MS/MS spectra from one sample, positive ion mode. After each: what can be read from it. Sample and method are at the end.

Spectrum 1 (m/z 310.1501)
m=74.0599 h=18 = C3H8NO+
m=98.0599 h=4 = C5H8NO+
m=103.0389 h=23 = C4H7O3+
m=116.0706 h=6 = C5H10NO2+ (C7H14O6 lost)
m=130.0862 h=21 = C6H12NO2+ (C6H12O6 lost)
m=144.0656 h=22 = C6H10NO3+ (C6H14O5 lost)
m=148.0969 h=37 = C6H14NO3+ (C6H10O5 lost)
m=158.0813 h=100 = C7H12NO3+ (C5H12O5 lost)
m=218.1024 h=29 = C9H16NO5+ (C3H8O3 lost)
m=278.1239 h=5 = C11H20NO7+ (CH4O lost)
Call: C12H24NO8+; most likely C12H23NO8 as [M+H]+. No structure assigned. Retention 63 s.
Structure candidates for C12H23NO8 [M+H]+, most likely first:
- COC1OC(CC2(CO)NCC(O)C2O)C(O)C(O)C1O, p=0.07
- COC1OC(CN2CC(O)C(O)C2CO)C(O)C(O)C1O, p=0.05
- none of these, p=0.88

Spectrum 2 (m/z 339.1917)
m=251.1392 h=36 = C13H19N2O3+ (C4H8O2 lost)
m=265.1551 h=11 = C14H21N2O3+ (C3H6O2 lost)
m=293.1500 h=4 = C15H21N2O4+ (C2H6O lost)
m=307.1297 h=3
m=309.1454 h=9 = C15H21N2O5+ (C2H6 lost)
m=321.1453 h=5
m=324.1682 h=74 = C16H24N2O5+•
m=339.1917 h=100 = precursor
Call: Best ion formula, uncertain: C17H27N2O5+. Retention 282 s.

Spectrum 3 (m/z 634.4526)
m=57.0697 h=10 = C4H9+
m=71.0853 h=31 = C5H11+
m=85.1011 h=25 = C6H13+
m=86.0966 h=6 = C5H12N+
m=87.0439 h=18 = C4H7O2+
m=89.0595 h=100 = C4H9O2+
m=90.0635 h=4
m=107.0706 h=9 = C4H11O3+
m=121.0649 h=36 = C8H9O+
m=125.0007 h=6
m=133.0860 h=63 = C6H13O3+
m=134.0894 h=6
m=147.0805 h=17 = C10H11O+
m=149.0965 h=16 = C10H13O+
m=163.1120 h=5 = C11H15O+
m=165.0911 h=16 = C10H13O2+
m=177.1126 h=5 = C8H17O4+
m=184.0736 h=58 = C9H12O4+•
m=247.2055 h=79 = C17H27O+
m=248.2083 h=15
m=291.2316 h=39 = C19H31O2+
m=292.2368 h=10
Call: The ion is best explained as C33H64NO10+. Retention 1162 s.

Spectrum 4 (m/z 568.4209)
m=95.0854 h=16 = C7H11+
m=116.0703 h=12 = C5H10NO2+
m=121.1012 h=8 = C9H13+
m=147.1167 h=10 = C11H15+
m=170.1175 h=73 = C9H16NO2+
m=195.1378 h=7 = C12H19O2+
m=210.1492 h=10 = C12H20NO2+
m=212.1640 h=7 = C12H22NO2+
m=224.1639 h=8 = C13H22NO2+
m=238.1805 h=24 = C14H24NO2+
m=280.2271 h=17 = C17H30NO2+
m=298.2379 h=15 = C17H32NO3+
m=308.2221 h=39 = C18H30NO3+
m=326.2325 h=78 = C18H32NO4+
m=444.3470 h=26
m=462.3575 h=31 = C28H48NO4+ (C4H10O3 lost)
m=480.3661 h=15
m=514.4014 h=7
m=532.3996 h=48 = C32H54NO5+ (2 H2O lost)
m=550.3415 h=8
m=550.4099 h=100 = C32H56NO6+ (H2O lost)
m=568.4213 h=75 = precursor
Call: Best ion formula, uncertain: C32H58NO7+. Retention 778 s.

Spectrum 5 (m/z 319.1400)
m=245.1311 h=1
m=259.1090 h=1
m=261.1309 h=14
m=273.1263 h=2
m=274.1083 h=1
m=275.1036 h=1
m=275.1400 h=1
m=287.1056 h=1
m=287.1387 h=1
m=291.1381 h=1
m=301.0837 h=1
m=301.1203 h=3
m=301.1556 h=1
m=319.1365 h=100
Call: Not annotated. Retention 233 s.

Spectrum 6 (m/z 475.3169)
m=95.0854 h=7 = C7H11+
m=110.0965 h=5 = C7H12N+
m=123.0804 h=3 = C8H11O+
m=124.1123 h=3 = C8H14N+
m=140.1071 h=4 = C8H14NO+
m=166.1223 h=2 = C10H16NO+
m=180.1020 h=5 = C10H14NO2+
m=189.1275 h=2 = C13H17O+
m=197.1288 h=3 = C10H17N2O2+
m=229.1585 h=8 = C16H21O+
m=247.1696 h=10 = C16H23O2+
m=258.1845 h=3 = C17H24NO+
m=276.1960 h=22 = C17H26NO2+ (C10H17NO3 lost)
m=295.2015 h=4 = C16H27N2O3+ (C11H16O2 lost)
m=309.2177 h=10 = C17H29N2O3+ (C10H14O2 lost)
m=323.2333 h=4 = C18H31N2O3+ (C9H12O2 lost)
m=411.3015 h=3 = C26H39N2O2+ (CH2O2 + H2O lost)
m=429.3120 h=3 = C26H41N2O3+ (CH2O2 lost)
m=439.2968 h=4 = C27H39N2O3+ (2 H2O lost)
m=447.3216 h=3 = C26H43N2O4+ (CO lost)
m=457.3070 h=29 = C27H41N2O4+ (H2O lost)
m=475.3175 h=100 = precursor
Call: Composition C27H43N2O5+; not identified further. Retention 620 s.

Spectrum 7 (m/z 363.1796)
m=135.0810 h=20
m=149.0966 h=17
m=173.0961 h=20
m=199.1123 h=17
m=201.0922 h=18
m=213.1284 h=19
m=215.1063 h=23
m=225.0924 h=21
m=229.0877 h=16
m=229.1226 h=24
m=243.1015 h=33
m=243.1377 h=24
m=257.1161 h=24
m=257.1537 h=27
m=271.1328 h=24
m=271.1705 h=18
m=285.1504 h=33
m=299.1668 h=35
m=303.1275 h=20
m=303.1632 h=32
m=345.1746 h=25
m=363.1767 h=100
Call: Unassigned. Retention 670 s.

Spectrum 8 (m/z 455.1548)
m=113.0233 h=6 = C5H5O3+
m=149.0234 h=26 = C8H5O3+
m=157.0496 h=34 = C7H9O4+
m=163.0391 h=32 = C9H7O3+
m=193.0497 h=38 = C10H9O4+
m=207.0653 h=100 = C11H11O4+
m=255.0867 h=9 = C12H15O6+
m=281.1021 h=67 = C14H17O6+ (C7H10O5 lost)
m=393.1184 h=27 = C19H21O9+ (C2H6O2 lost)
Call: Best ion formula, uncertain: C21H27O11+. Retention 731 s.

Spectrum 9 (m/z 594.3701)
m=87.0438 h=11 = C4H7O2+
m=89.0596 h=100 = C4H9O2+
m=101.0597 h=13 = C5H9O2+
m=107.0705 h=9 = C4H11O3+
m=133.0861 h=89 = C6H13O3+
m=145.0861 h=10 = C7H13O3+
m=177.1125 h=10 = C8H17O4+
Call: C25H56NO14+; most likely C25H52O14 as [M+NH4]+. No structure assigned. Likely class: Glycerolipids. Retention 386 s.
Structure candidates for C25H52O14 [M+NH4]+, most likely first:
- OCCOCCOCCOCCOCCOCCOCC(O)COCCOCCOCCOCCOCCO (in silico), p=0.07
- OCCOCCOCCOCCOCCOCCOCCOCCOCCOCCOCCOCC(O)CO (in silico), p=0.05
- COC(O)COCCOCCOCCOCCOCCOCCOCCOCCOCCOCCOCCO, p=0.04
- OCCOCCOCCOCCOCCOCCOCCOCC(O)COCCOCCOCCOCCO (in silico), p=0.03
- none of these, p=0.81

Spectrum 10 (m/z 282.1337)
m=89.0595 h=100 = C4H9O2+ (C10H11NO3 lost)
m=107.0698 h=9 = C4H11O3+ (C10H9NO2 lost)
m=133.0859 h=38 = C6H13O3+ (C8H7NO2 lost)
m=237.1255 h=5
m=237.9862 h=9
m=265.0847 h=4
m=265.1215 h=7
m=265.1566 h=5
Call: Composition C14H20NO5+; not identified further. Retention 204 s.

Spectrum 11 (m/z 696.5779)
m=236.1495 h=19 = C10H22NO5+
m=252.2690 h=5 = C17H34N+
m=264.2686 h=28 = C18H34N+
m=266.2841 h=21 = C18H36N+
m=278.2842 h=100 = C19H36N+
m=296.2950 h=13 = C19H38NO+
m=311.2932 h=5
m=460.3632 h=10 = C25H50NO6+
m=472.3618 h=6
Call: Level 3: DGTS 31:1 | C41H77NO7 | [M+H]+. Sum composition; the individual chains are not resolved. Retention 1408 s.

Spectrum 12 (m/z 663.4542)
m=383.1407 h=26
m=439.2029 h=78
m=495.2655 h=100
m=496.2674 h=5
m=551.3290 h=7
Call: Not annotated. Retention 1375 s.

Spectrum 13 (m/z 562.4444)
m=108.0838 h=4
m=320.2198 h=88 = C17H31NNaO3+
m=321.2260 h=6
m=334.2356 h=100 = C18H33NNaO3+
m=335.2412 h=4
m=348.2509 h=80 = C19H35NNaO3+
m=554.7058 h=4
Call: C32H61NNaO5+; most likely C32H61NO5 as [M+Na]+. No structure assigned. Likely class: Carboxylic acids and derivatives. Retention 1429 s.
Structure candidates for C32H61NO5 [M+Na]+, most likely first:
- 2-(8-tetradecanoyloxyhexadecanoylamino)acetic acid, CCCCCCCCCCCCCC(=O)OC(CCCCCCCC)CCCCCCC(=O)NCC(=O)O, p=0.14
- CC(C)CCCCCCCCCCC(=O)OC(CCCCCCCCCCC(C)C)CC(=O)NCC(=O)O, p=0.07
- CCCCCCCCCCCCCC(=O)OC(CCCCCCCCCCCCC)CC(=O)NCC(=O)O (in silico), p=0.06
- none of these, p=0.73

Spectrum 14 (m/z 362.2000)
m=110.0601 h=10 = C6H8NO+
m=118.0499 h=6 = C4H8NO3+
m=192.0691 h=7 = C7H14NO3S+ (C10H18O2 lost)
m=210.0795 h=5 = C7H16NO4S+ (C10H16O lost)
m=280.1915 h=11 = C16H26NO3+ (CH6O2S lost)
m=298.2019 h=100 = C16H28NO4+ (CH4OS lost)
m=362.1980 h=5 = precursor
Call: Best formula C17H31NO5S as [M+H]+; not identified further. Retention 580 s.

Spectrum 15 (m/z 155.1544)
m=73.0758 h=12 = C3H9N2+ (C6H10 lost)
m=83.0853 h=1 = C6H11+ (C3H8N2 lost)
m=95.0489 h=1
m=97.0649 h=1
m=99.0439 h=1
m=109.0647 h=1
m=124.0390 h=1
m=131.9740 h=1
m=137.0598 h=1
m=155.1544 h=100 = precursor
Call: Composition C9H19N2+; not identified further. Likely class: Organonitrogen compounds. Retention 135 s.

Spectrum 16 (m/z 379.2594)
m=194.0813 h=2 = C10H12NO3+ (C11H23NO lost)
m=361.1921 h=1
m=361.2490 h=31 = C21H33N2O3+ (H2O lost)
m=379.2599 h=100 = precursor
Call: Composition C21H35N2O4+; not identified further. Retention 507 s.

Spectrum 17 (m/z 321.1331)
m=69.0696 h=19 = C5H9+
m=87.0438 h=15 = C4H7O2+
m=133.0283 h=15 = C8H5O2+ (C9H16O4 lost)
m=149.0233 h=45 = C8H5O3+ (C9H16O3 lost)
m=177.0546 h=6 = C10H9O3+ (C7H12O3 lost)
m=193.0495 h=15 = C10H9O4+ (C7H12O2 lost)
m=217.0858 h=18 = C13H13O3+ (C4H8O3 lost)
m=253.0706 h=100 = C12H13O6+ (C5H8 lost)
m=321.1309 h=4 = precursor
Call: C17H21O6+; most likely C17H20O6 as [M+H]+. No structure assigned. Retention 827 s.

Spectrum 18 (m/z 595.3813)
m=111.0419 h=11 = C4H8NaO2+
m=127.0359 h=14 = C4H8NaO3+
m=155.0678 h=26 = C6H12NaO3+
m=171.0628 h=36 = C6H12NaO4+
m=184.0731 h=14 = C9H12O4+•
m=185.0786 h=14 = C7H14NaO4+
m=199.0947 h=30 = C8H16NaO4+
m=215.0891 h=22 = C8H16NaO5+
m=216.0954 h=14
m=232.0914 h=16
m=243.1213 h=30 = C10H20NaO5+
m=245.1007 h=11
m=271.1519 h=12 = C12H24NaO5+
m=331.1725 h=32 = C14H28NaO7+
m=469.2492 h=16
m=509.2723 h=100 = C25H42NaO9+ (C6H14 lost)
m=510.2766 h=29
Call: C31H56NaO9+; most likely C31H56O9 as [M+Na]+. No structure assigned. Likely class: Benzene and substituted derivatives. Retention 1164 s.
Structure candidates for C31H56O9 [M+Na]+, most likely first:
- CCCCCCC(C)(C)c1ccc(OCCOCCOCCOCCOCCOCCOCCOCCO)cc1, p=0.34
- CCC(C)(C)CC(C)(C)c1ccc(OCCOCCOCCOCCOCCOCCOCCOCCO)cc1 (in silico), p=0.03
- none of these, p=0.63

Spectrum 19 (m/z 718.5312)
m=57.0697 h=14 = C4H9+
m=71.0854 h=17 = C5H11+
m=73.0652 h=7 = C4H9O+
m=85.1010 h=19 = C6H13+
m=87.0441 h=12 = C4H7O2+
m=89.0596 h=100 = C4H9O2+
m=107.0701 h=9 = C4H11O3+
m=117.0907 h=8 = C6H13O2+
m=133.0860 h=44 = C6H13O3+
m=177.1131 h=5 = C8H17O4+
m=267.1620 h=4
Call: C35H76NO13+; most likely C35H72O13 as [M+NH4]+. No structure assigned. Retention 1144 s.
Structure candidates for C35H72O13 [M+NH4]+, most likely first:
- CCCCCCCCCCCOCCOCCOCCOCCOCCOCCOCCOCCOCCOCCOCCOCCO, p=0.48
- none of these, p=0.52

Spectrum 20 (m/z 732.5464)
m=57.0697 h=12 = C4H9+
m=71.0854 h=26 = C5H11+
m=73.0646 h=14 = C4H9O+
m=85.1009 h=16 = C6H13+
m=87.0436 h=11 = C4H7O2+
m=89.0596 h=100 = C4H9O2+
m=107.0700 h=9 = C4H11O3+
m=117.0905 h=8 = C6H13O2+
m=133.0859 h=44 = C6H13O3+
m=177.1114 h=7 = C8H17O4+
m=184.0741 h=14
m=253.1438 h=8 = C14H21O4+
Call: C36H78NO13+; most likely C36H74O13 as [M+NH4]+. No structure assigned. Likely class: Organooxygen compounds. Retention 1178 s.
Structure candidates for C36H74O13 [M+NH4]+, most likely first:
- CCCCCCCCCCCCOCCOCCOCCOCCOCCOCCOCCOCCOCCOCCOCCOCCO, p=0.46
- none of these, p=0.54

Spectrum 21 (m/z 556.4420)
m=57.0697 h=12 = C4H9+
m=71.0854 h=19 = C5H11+
m=73.0646 h=5 = C4H9O+
m=85.1011 h=17 = C6H13+
m=87.0439 h=7 = C4H7O2+
m=89.0596 h=100 = C4H9O2+
m=107.0704 h=10 = C4H11O3+
m=117.0907 h=4 = C6H13O2+
m=133.0862 h=46 = C6H13O3+
m=144.0656 h=29
m=177.1122 h=9 = C8H17O4+
m=184.0738 h=6
m=200.1285 h=10 = C10H18NO3+
Call: Composition C28H62NO9+; not identified further. Likely class: Organooxygen compounds. Retention 1186 s.

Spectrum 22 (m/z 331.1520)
m=57.0698 h=7 = C4H9+
m=73.0647 h=6 = C4H9O+
m=83.0854 h=5 = C6H11+
m=89.0596 h=100 = C4H9O2+
m=98.9841 h=22 = H4O4P+
m=101.0961 h=11 = C6H13O+
m=107.0701 h=8 = C4H11O3+
m=124.9999 h=10 = C2H6O4P+
m=145.1224 h=17 = C8H17O2+ (C4H11O6P lost)
m=187.0368 h=18 = C4H12O6P+ (C8H16O2 lost)
m=243.0983 h=5 = C8H20O6P+ (C4H8O2 lost)
Call: C12H28O8P+; most likely C12H27O8P as [M+H]+. No structure assigned. Likely class: Organic phosphoric acids and derivatives. Retention 417 s.
Structure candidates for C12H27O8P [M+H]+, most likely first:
- CCCCOCCOCCOP(=O)(O)OCCOCCO (in silico), p=0.19
- CCCCOCCOCCOCCOCCOP(=O)(O)O, p=0.03
- none of these, p=0.78

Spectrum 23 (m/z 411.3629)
m=69.0697 h=10 = C5H9+
m=81.0696 h=9 = C6H9+
m=83.0852 h=9 = C6H11+
m=95.0853 h=9 = C7H11+
m=97.0646 h=90 = C6H9O+
m=97.1009 h=13 = C7H13+
m=107.0853 h=6 = C8H11+
m=109.0646 h=100 = C7H9O+
m=109.1010 h=12 = C8H13+
m=121.1010 h=6 = C9H13+
m=123.0803 h=12 = C8H11O+
m=123.1161 h=6 = C9H15+
m=135.1163 h=8 = C10H15+
m=147.1166 h=6 = C11H15+
m=159.1165 h=6 = C12H15+
m=161.1327 h=6 = C12H17+
m=163.1477 h=5 = C12H19+
m=177.1266 h=6 = C12H17O+
m=185.1316 h=7 = C14H17+
m=313.2539 h=5
m=343.1344 h=6
m=411.3593 h=15 = precursor
Call: C29H47O+; most likely C29H46O as [M+H]+. No structure assigned. Likely class: Steroids and steroid derivatives. Retention 1443 s.
Structure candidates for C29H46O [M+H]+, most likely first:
- Stigmasta-4,22-dien-3-one, CCC(C=CC(C)C1CCC2C3CCC4=CC(=O)CCC4(C)C3CCC12C)C(C)C, p=0.21
- C=C(CCC(C)C1CCC2C3CCC4=CC(=O)CCC4(C)C3CCC12C)C(C)CC, p=0.03
- none of these, p=0.76

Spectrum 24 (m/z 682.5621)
m=144.1023 h=6 = C7H14NO2+
m=236.1493 h=31 = C10H22NO5+
m=252.2684 h=21 = C17H34N+
m=264.2688 h=100 = C18H34N+
m=282.2803 h=10
m=446.3482 h=11 = C24H48NO6+
m=460.3760 h=5
m=472.3634 h=9 = C26H50NO6+
Call: DGTS 30:1, C40H75NO7, [M+H]+; DGTS or DGTA betaine lipid by its class-specific fragments. Sum composition; the individual chains are not resolved. Retention 1390 s.

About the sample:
Source given for the study: environmental samples
MS platform: Q Exactive
Preparation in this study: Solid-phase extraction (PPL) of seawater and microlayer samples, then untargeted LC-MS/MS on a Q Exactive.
Setting: seaspray mesocosm
Material: total organic matter
Extract: solid-phase extraction (PPL)
Project: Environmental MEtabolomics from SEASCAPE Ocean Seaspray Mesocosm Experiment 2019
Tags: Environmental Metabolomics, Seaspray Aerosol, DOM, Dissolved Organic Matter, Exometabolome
